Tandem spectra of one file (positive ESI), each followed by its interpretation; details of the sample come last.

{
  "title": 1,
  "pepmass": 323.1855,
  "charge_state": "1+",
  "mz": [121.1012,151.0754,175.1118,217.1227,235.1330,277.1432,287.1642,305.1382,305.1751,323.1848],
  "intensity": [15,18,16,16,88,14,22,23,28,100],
  "ann": ["C9H13+","C9H11O2+","C12H15O+","C14H17O2+","C14H19O3+ (loss of C4H8O2)","C16H21O4+ (loss of C2H6O)","C18H23O3+ (loss of 2 H2O)","","C18H25O4+ (loss of H2O)","precursor"]
}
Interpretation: Ion formula C18H27O5+; adduct and structure open. (p = 1.00). Retention time: 6.7 min.

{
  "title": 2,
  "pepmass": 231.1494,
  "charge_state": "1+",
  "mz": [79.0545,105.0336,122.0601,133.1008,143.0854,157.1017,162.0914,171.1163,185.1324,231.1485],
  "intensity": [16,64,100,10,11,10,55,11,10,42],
  "ann": ["C6H7+","C7H5O+","C7H8NO+","C10H13+ (loss of C4H6N2O)","C11H11+ (loss of C3H8N2O)","C12H13+ (loss of C2H6N2O)","C10H12NO+ (loss of C4H7N)","C13H15+ (loss of CH4N2O)","","precursor"]
}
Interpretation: Likely formula C14H18N2O ([M+H]+, ion C14H19N2O+). Class: Benzene and substituted derivatives. (p = 0.93). Retention time: 7.7 min.

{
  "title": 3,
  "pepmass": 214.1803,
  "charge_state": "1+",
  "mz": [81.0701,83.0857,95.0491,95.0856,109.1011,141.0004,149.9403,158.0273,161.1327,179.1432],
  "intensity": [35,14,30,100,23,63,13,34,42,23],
  "ann": ["C6H9+","C6H11+","C6H7O+","C7H11+","C8H13+","","","","C12H17+ (loss of 2 H2O + NH3)","C12H19O+ (loss of H2O + NH3)"]
}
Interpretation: Ion formula C12H24NO2+; adduct and structure open. (p = 0.91). Retention time: 8.6 min.

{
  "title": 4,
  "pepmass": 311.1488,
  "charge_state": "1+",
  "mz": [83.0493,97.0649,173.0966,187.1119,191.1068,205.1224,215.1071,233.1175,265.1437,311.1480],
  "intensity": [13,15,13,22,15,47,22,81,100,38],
  "ann": ["C5H7O+","C6H9O+","C12H13O+","C13H15O+","C12H15O2+","C13H17O2+","C14H15O2+ (loss of C2H8O4)","C14H17O3+ (loss of C2H6O3)","C15H21O4+ (loss of CH2O2)","precursor"]
}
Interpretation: Likely formula C16H22O6 ([M+H]+, ion C16H23O6+). (p = 0.98). Retention time: 6.6 min.

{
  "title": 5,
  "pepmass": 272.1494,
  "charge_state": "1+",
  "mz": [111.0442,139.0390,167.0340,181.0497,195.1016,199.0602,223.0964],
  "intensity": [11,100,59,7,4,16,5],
  "ann": ["C6H7O2+","C7H7O3+","","","C11H15O3+ (loss of C2H7NO2)","C9H11O5+ (loss of C4H11N)","C12H15O4+ (loss of CH7NO)"]
}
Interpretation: Likely formula C13H18O5 ([M+NH4]+, ion C13H22NO5+). (p = 0.92). Retention time: 7.6 min.

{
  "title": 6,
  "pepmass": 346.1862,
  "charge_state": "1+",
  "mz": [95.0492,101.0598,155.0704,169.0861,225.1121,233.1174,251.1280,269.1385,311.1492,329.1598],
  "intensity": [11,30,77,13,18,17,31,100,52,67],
  "ann": ["C6H7O+","C5H9O2+","C8H11O3+","C9H13O3+","C12H17O4+","C14H17O3+","C14H19O4+ (loss of C2H9NO3)","C14H21O5+ (loss of C2H7NO2)","C16H23O6+ (loss of H2O + NH3)","C16H25O7+ (loss of NH3)"]
}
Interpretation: Likely formula C16H24O7 ([M+NH4]+, ion C16H28NO7+). (p = 0.98). Retention time: 6.8 min.

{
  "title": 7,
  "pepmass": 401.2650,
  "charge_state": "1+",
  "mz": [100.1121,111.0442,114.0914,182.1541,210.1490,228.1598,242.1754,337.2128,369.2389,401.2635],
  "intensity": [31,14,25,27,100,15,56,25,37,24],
  "ann": ["C6H14N+","C6H7O2+","C6H12NO+","C11H20NO+","C12H20NO2+","C12H22NO3+","C13H24NO3+","C18H29N2O4+ (loss of C2H8O2)","C19H33N2O5+ (loss of CH4O)","precursor"]
}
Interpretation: Likely formula C20H36N2O6 ([M+H]+, ion C20H37N2O6+). Class: Fatty Acyls. (p = 0.97). Retention time: 6.4 min.
Chance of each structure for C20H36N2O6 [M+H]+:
COC(=O)CCCCC(=O)NCCCCCCNC(=O)CCCCC(=O)OC 0.24
O=C(O)CCCCCC(=O)NCCCCCCNC(=O)CCCCCC(=O)O 0.03
not listed 0.73

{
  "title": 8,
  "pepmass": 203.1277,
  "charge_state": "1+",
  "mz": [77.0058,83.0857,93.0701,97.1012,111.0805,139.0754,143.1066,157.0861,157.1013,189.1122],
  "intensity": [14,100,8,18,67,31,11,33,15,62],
  "ann": ["","C6H11+","C7H9+","C7H13+","C7H11O+ (loss of C3H8O3)","C8H11O2+ (loss of C2H8O2)","C8H15O2+ (loss of C2H4O2)","C8H13O3+ (loss of C2H6O)","","C9H17O4+ (loss of CH2)"]
}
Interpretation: Likely formula C10H18O4 ([M+H]+, ion C10H19O4+). Class: Fatty Acyls. (p = 0.95). Retention time: 8.3 min.
Chance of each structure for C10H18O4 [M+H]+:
8-ethoxy-8-oxooctanoic acid, CCOC(=O)CCCCCCC(=O)O 0.18
Dimethyl suberate, COC(=O)CCCCCCC(=O)OC 0.13
Sebacic acid, O=C(O)CCCCCCCCC(=O)O 0.09
COC(=O)CCCCCCCC(=O)O 0.08
not listed 0.52

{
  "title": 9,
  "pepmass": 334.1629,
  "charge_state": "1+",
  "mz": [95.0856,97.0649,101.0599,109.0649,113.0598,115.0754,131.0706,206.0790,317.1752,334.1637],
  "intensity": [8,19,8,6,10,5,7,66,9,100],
  "ann": ["C7H11+","C6H9O+","C5H9O2+","C7H9O+","C6H9O2+","C6H11O2+","C6H11O3+","C9H13NNaO3+","","precursor"]
}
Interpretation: Ion formula C16H25NNaO5+; adduct and structure open. Another ion of the same compound would help confirm this. (p = 0.93). Retention time: 7.1 min.

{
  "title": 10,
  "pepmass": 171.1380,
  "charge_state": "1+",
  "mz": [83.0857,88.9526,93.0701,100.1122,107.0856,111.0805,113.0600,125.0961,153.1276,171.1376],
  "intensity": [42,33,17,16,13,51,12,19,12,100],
  "ann": ["C6H11+ (loss of C4H8O2)","","C7H9+ (loss of C3H10O2)","","C8H11+ (loss of C2H8O2)","C7H11O+ (loss of C3H8O)","C6H9O2+ (loss of C4H10)","C8H13O+ (loss of C2H6O)","C10H17O+ (loss of H2O)","precursor"]
}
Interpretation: Likely formula C10H18O2 ([M+H]+, ion C10H19O2+). (p = 0.97). Retention time: 8.7 min.

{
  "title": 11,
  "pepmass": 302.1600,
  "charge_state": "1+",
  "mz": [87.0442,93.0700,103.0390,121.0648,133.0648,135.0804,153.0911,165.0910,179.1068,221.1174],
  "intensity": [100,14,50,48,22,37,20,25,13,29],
  "ann": ["C4H7O2+","C7H9+","C4H7O3+","C8H9O+","C9H9O+","C9H11O+","C9H13O2+","C10H13O2+","C11H15O2+","C13H17O3+ (loss of CH7NO3)"]
}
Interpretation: Likely formula C14H20O6 ([M+NH4]+, ion C14H24NO6+). (p = 0.96). Retention time: 6.5 min.

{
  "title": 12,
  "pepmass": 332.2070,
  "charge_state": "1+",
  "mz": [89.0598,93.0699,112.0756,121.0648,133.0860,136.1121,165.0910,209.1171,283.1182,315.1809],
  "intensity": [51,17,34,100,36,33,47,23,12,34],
  "ann": ["C4H9O2+","C7H9+","","C8H9O+","C6H13O3+","","C10H13O2+","","","C16H27O6+ (loss of NH3)"]
}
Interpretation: Ion formula C16H30NO6+; adduct and structure open. (p = 0.99). Retention time: 6.5 min.

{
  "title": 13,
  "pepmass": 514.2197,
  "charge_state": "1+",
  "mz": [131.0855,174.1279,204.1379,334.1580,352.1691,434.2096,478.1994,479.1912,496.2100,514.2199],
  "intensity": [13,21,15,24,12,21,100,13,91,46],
  "ann": ["C10H11+","C12H16N+","","C19H23FO4+•","C18H19FN7+","","C24H25FN7O3+ (loss of 2 H2O)","","C24H27FN7O4+ (loss of H2O)","precursor"]
}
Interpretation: Best formula C24H28FN7O5 as [M+H]+; not identified further. Retention time: 6.1 min.

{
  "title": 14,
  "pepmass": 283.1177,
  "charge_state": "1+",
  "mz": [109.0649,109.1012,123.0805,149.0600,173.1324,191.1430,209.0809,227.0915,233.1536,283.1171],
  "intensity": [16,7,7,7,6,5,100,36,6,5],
  "ann": ["C7H9O+","C8H13+","","C9H9O2+","","","C11H13O4+ (loss of C3H6O2)","C11H15O5+ (loss of C3H4O)","","precursor"]
}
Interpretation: Likely formula C14H18O6 ([M+H]+, ion C14H19O6+). (p = 0.95). Retention time: 8.6 min.

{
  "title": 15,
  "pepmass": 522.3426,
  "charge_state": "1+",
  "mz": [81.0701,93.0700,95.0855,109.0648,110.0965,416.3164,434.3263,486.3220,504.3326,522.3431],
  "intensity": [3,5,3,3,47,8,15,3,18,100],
  "ann": ["C6H9+","C7H9+","C7H11+","C7H9O+","C7H12N+","C26H42NO3+","C26H44NO4+ (loss of C3H4O3)","C29H44NO5+ (loss of 2 H2O)","C29H46NO6+ (loss of H2O)","precursor"]
}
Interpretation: Ion formula C29H48NO7+; adduct and structure open. (p = 0.99). Retention time: 7.0 min.

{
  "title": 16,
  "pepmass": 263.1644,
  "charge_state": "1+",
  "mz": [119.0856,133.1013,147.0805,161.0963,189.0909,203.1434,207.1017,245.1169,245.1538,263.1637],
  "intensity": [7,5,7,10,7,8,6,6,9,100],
  "ann": ["C9H11+","C10H13+","C10H11O+","C11H13O+","C12H13O2+ (loss of C4H10O)","C14H19O+ (loss of C2H4O2)","","","C16H21O2+ (loss of H2O)","precursor"]
}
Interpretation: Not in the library, but it fragments like Damsin (C=C1C(=O)OC2C1CCC(C)C1CCC(=O)C12C) offset by +14.0157 = +CH2. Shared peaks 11, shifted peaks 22. That gives C16H22O3 ([M+H]+). The formula is firmer than the structure. Retention time: 7.6 min.

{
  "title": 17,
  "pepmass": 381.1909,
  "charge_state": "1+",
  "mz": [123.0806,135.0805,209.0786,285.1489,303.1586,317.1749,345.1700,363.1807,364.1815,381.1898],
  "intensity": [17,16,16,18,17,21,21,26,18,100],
  "ann": ["","C9H11O+","","C18H21O3+ (loss of C2H8O4)","C18H23O4+ (loss of C2H6O3)","C19H25O4+ (loss of CH2O2 + H2O)","C20H25O5+ (loss of 2 H2O)","C20H27O6+ (loss of H2O)","","precursor"]
}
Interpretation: Likely formula C20H28O7 ([M+H]+, ion C20H29O7+). (p = 0.87). Retention time: 7.3 min.

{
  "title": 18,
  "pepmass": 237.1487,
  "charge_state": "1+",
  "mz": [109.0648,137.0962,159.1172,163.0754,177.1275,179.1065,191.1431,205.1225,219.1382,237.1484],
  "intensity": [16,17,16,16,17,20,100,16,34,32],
  "ann": ["C7H9O+","","C12H15+ (loss of C2H6O3)","C10H11O2+ (loss of C4H10O)","C12H17O+ (loss of C2H4O2)","","C13H19O+ (loss of CH2O2)","","C14H19O2+ (loss of H2O)","precursor"]
}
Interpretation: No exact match. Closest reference: Terrecyclic Acid, C=C1C(=O)CC2C3CCC(C(=O)O)C12CC3(C)C ([M+H]+ 249.1485), shifted by -12.0000 (-C). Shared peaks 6, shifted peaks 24. Formula C14H20O3, [M+H]+. The formula is firmer than the structure. Retention time: 8.7 min.

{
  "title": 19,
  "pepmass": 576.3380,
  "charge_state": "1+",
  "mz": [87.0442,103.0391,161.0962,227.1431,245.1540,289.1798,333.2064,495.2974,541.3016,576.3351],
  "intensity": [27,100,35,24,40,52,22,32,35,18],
  "ann": ["C4H7O2+","C4H7O3+","C11H13O+","C16H19O+","C16H21O2+","C18H25O3+","","","C28H45O10+ (loss of H2O + NH3)","precursor"]
}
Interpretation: Likely formula C28H46O11 ([M+NH4]+, ion C28H50NO11+). (p = 0.98). Retention time: 8.4 min.

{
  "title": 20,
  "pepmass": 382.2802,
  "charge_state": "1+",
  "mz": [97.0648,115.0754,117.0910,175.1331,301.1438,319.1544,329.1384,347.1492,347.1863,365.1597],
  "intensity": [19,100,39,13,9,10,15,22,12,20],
  "ann": ["C6H9O+","C6H11O2+","C6H13O2+","C9H19O3+","","","","","",""]
}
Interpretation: Likely formula C18H36O7 ([M+NH4]+, ion C18H40NO7+). (p = 0.97). Retention time: 6.5 min.

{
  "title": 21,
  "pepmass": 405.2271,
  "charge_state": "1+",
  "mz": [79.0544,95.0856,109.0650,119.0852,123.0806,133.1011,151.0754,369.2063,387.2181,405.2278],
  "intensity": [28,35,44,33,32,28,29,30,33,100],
  "ann": ["C6H7+","C7H11+","C7H9O+","C9H11+","","C10H13+","C9H11O2+","C23H29O4+ (loss of 2 H2O)","","precursor"]
}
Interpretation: Ion formula C23H33O6+; adduct and structure open. (p = 1.00). Retention time: 8.4 min.

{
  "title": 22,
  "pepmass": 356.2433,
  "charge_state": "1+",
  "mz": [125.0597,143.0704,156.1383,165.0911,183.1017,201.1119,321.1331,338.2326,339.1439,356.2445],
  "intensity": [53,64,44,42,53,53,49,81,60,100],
  "ann": ["C7H9O2+","C7H11O3+","C9H18NO+","C10H13O2+","C10H15O3+","C10H17O4+","","C19H32NO4+ (loss of H2O)","","precursor"]
}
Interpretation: Ion formula C19H34NO5+; adduct and structure open. (p = 0.99). Retention time: 6.0 min.

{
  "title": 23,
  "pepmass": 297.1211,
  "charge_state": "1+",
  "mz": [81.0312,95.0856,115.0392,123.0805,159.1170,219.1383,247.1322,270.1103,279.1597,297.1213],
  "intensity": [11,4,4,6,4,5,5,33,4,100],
  "ann": ["C3H6NaO+","C7H11+","C5H7O3+","","C12H15+","","","C14H17NNaO3+ (loss of HCN)","","precursor"]
}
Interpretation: Likely formula C15H18N2O3 ([M+Na]+, ion C15H18N2NaO3+). Class: Benzene and substituted derivatives. (p = 0.92). Retention time: 8.2 min.

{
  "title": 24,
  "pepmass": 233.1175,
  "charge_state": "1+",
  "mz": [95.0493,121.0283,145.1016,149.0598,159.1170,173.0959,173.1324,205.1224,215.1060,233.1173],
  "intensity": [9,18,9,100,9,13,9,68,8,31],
  "ann": ["C6H7O+","C7H5O2+","C11H13+ (loss of C3H4O3)","C9H9O2+ (loss of C5H8O)","C12H15+ (loss of C2H2O3)","C12H13O+ (loss of C2H4O2)","","C13H17O2+ (loss of CO)","C14H15O2+ (loss of H2O)","precursor"]
}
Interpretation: Ion formula C14H17O3+; adduct and structure open. Class: Organooxygen compounds. (p = 1.00). Retention time: 8.1 min.

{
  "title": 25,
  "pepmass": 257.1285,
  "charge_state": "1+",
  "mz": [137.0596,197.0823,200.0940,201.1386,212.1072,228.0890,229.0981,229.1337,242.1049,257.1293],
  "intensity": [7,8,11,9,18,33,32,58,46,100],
  "ann": ["C8H9O2+","","C12H12N2O+•","C13H17N2+ (loss of C2O2)","C14H14NO+ (loss of CH3NO)","C13H12N2O2+•","C13H13N2O2+ (loss of C2H4)","C14H17N2O+ (loss of CO)","C14H14N2O2+•","precursor"]
}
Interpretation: Ion formula C15H17N2O2+; adduct and structure open. (p = 1.00). Retention time: 6.4 min.

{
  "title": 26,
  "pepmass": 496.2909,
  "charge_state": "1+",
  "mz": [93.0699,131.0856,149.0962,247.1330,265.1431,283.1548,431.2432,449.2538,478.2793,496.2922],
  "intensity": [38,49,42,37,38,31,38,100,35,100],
  "ann": ["C7H9+","C10H11+","C10H13O+","C15H19O3+","C15H21O4+","C15H23O5+","C25H35O6+ (loss of CH7NO2)","C25H37O7+ (loss of CH5NO)","C26H40NO7+ (loss of H2O)","precursor"]
}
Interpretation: Ion formula C26H42NO8+; adduct and structure open. (p = 0.98). Retention time: 7.5 min.

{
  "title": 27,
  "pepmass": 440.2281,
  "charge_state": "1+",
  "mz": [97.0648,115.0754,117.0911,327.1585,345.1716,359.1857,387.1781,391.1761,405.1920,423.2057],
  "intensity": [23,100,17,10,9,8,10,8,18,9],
  "ann": ["C6H9O+","C6H11O2+","C6H13O2+","C20H23O4+","","C21H27O5+ (loss of CH7NO3)","","C21H27O7+ (loss of CH7NO)","C22H29O7+ (loss of H2O + NH3)",""]
}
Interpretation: Likely formula C22H30O8 ([M+NH4]+, ion C22H34NO8+). (p = 0.95). Retention time: 7.4 min.

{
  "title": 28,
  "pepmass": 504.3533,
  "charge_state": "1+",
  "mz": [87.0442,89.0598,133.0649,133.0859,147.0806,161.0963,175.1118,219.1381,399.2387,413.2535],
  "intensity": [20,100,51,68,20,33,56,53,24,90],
  "ann": ["C4H7O2+","C4H9O2+","C9H9O+","C6H13O3+","C10H11O+","C11H13O+","C12H15O+","C14H19O2+","",""]
}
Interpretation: Likely formula C26H46O8 ([M+NH4]+, ion C26H50NO8+). (p = 0.98). Retention time: 8.9 min.

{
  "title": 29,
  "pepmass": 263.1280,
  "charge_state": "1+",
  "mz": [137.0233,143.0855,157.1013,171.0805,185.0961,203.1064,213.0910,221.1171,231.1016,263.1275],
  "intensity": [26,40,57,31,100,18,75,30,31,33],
  "ann": ["C7H5O3+","C11H11+","C12H13+","C12H11O+ (loss of C3H8O3)","C13H13O+ (loss of C2H6O3)","C13H15O2+ (loss of C2H4O2)","C14H13O2+ (loss of CH6O2)","C13H17O3+ (loss of C2H2O)","C14H15O3+ (loss of CH4O)","precursor"]
}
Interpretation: Ion formula C15H19O4+; adduct and structure open. (p = 1.00). Retention time: 8.9 min.

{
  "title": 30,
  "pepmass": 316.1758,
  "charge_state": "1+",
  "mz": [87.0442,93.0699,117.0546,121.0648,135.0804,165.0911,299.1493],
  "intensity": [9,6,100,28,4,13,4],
  "ann": ["C4H7O2+","C7H9+","C5H9O3+","C8H9O+","C9H11O+","C10H13O2+","C15H23O6+ (loss of NH3)"]
}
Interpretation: Ion formula C15H26NO6+; adduct and structure open. (p = 1.00). Retention time: 7.8 min.

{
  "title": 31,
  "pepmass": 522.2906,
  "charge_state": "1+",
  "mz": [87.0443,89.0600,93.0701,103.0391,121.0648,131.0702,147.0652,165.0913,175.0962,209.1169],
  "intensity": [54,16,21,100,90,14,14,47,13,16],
  "ann": ["C4H7O2+","C4H9O2+","C7H9+","C4H7O3+","C8H9O+","C6H11O3+","C6H11O4+","C10H13O2+","C8H15O4+","C12H17O3+"]
}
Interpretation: Likely formula C24H40O11 ([M+NH4]+, ion C24H44NO11+). Class: Phenol ethers. (p = 0.98). Retention time: 7.2 min.
Chance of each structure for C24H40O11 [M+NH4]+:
O=C(O)COCCOCCOCCOCCOCCOCCOCCOCCOc1ccccc1 0.27
not listed 0.73

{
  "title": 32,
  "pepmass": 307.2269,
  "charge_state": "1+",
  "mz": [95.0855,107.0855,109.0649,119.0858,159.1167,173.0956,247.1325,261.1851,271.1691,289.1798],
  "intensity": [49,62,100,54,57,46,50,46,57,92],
  "ann": ["C7H11+","C8H11+","C7H9O+","C9H11+","C12H15+","","","C17H25O2+ (loss of C2H6O)","",""]
}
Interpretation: Ion formula C19H31O3+; adduct and structure open. (p = 1.00). Retention time: 8.6 min.

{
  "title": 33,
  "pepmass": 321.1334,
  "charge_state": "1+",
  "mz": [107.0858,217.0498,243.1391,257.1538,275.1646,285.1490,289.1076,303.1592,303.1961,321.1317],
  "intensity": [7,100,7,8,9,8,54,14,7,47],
  "ann": ["C8H11+","C12H9O4+","C16H19O2+ (loss of CH2O4)","","","","C16H17O5+ (loss of CH4O)","","","precursor"]
}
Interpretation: Likely formula C17H20O6 ([M+H]+, ion C17H21O6+). (p = 0.96). Retention time: 7.7 min.

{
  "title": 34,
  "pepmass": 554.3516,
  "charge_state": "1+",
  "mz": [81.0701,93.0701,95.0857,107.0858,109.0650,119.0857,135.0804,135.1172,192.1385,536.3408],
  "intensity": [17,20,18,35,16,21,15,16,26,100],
  "ann": ["C6H9+","C7H9+","C7H11+","C8H11+","C7H9O+","C9H11+","C9H11O+","C10H15+","C12H18NO+","C30H50NO5S+ (loss of H2O)"]
}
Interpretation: Best ion formula, uncertain: C30H52NO6S+. (p = 0.89). Retention time: 7.8 min.

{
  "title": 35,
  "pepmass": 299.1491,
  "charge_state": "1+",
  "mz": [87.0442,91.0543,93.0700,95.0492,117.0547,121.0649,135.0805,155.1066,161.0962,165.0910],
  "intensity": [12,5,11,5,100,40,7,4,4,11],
  "ann": ["C4H7O2+","C7H7+","C7H9+","C6H7O+","C5H9O3+","C8H9O+","C9H11O+","C9H15O2+","C11H13O+","C10H13O2+"]
}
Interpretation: Likely formula C15H22O6 ([M+H]+, ion C15H23O6+). (p = 0.83). Retention time: 7.8 min.

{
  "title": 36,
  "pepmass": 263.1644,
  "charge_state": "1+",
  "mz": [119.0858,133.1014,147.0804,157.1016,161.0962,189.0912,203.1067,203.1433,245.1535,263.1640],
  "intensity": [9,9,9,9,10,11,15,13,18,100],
  "ann": ["C9H11+","C10H13+","C10H11O+","C12H13+","C11H13O+","C12H13O2+ (loss of C4H10O)","C13H15O2+ (loss of C3H8O)","C14H19O+ (loss of C2H4O2)","C16H21O2+ (loss of H2O)","precursor"]
}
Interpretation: Ion formula C16H23O3+; adduct and structure open. (p = 1.00). Retention time: 8.2 min.

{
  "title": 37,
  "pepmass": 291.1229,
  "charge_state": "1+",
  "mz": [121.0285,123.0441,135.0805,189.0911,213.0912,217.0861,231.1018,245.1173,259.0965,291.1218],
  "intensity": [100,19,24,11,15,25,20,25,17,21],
  "ann": ["C7H5O2+","C7H7O2+","C9H11O+","C12H13O2+","C14H13O2+ (loss of C2H6O3)","C13H13O3+ (loss of C3H6O2)","C14H15O3+ (loss of C2H4O2)","C15H17O3+ (loss of CH2O2)","C15H15O4+ (loss of CH4O)","precursor"]
}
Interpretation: Likely formula C16H18O5 ([M+H]+, ion C16H19O5+). (p = 0.86). Retention time: 6.9 min.

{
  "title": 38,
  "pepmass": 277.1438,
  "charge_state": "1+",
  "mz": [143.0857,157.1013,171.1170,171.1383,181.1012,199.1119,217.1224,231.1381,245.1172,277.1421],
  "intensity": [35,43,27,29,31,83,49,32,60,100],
  "ann": ["C11H11+","C12H13+","C13H15+","","C14H13+ (loss of C2H8O4)","C14H15O+ (loss of C2H6O3)","C14H17O2+ (loss of C2H4O2)","C15H19O2+ (loss of CH2O2)","C15H17O3+ (loss of CH4O)","precursor"]
}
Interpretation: Ion formula C16H21O4+; adduct and structure open. (p = 1.00). Retention time: 8.7 min.

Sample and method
Source given for the study: environmental samples
Acquired on: Q Exactive
Sample metadata: material: seawater dissolved organic matter extract; setting: dark incubation experiment; extract: PPL solid-phase extraction, methanol eluate
Data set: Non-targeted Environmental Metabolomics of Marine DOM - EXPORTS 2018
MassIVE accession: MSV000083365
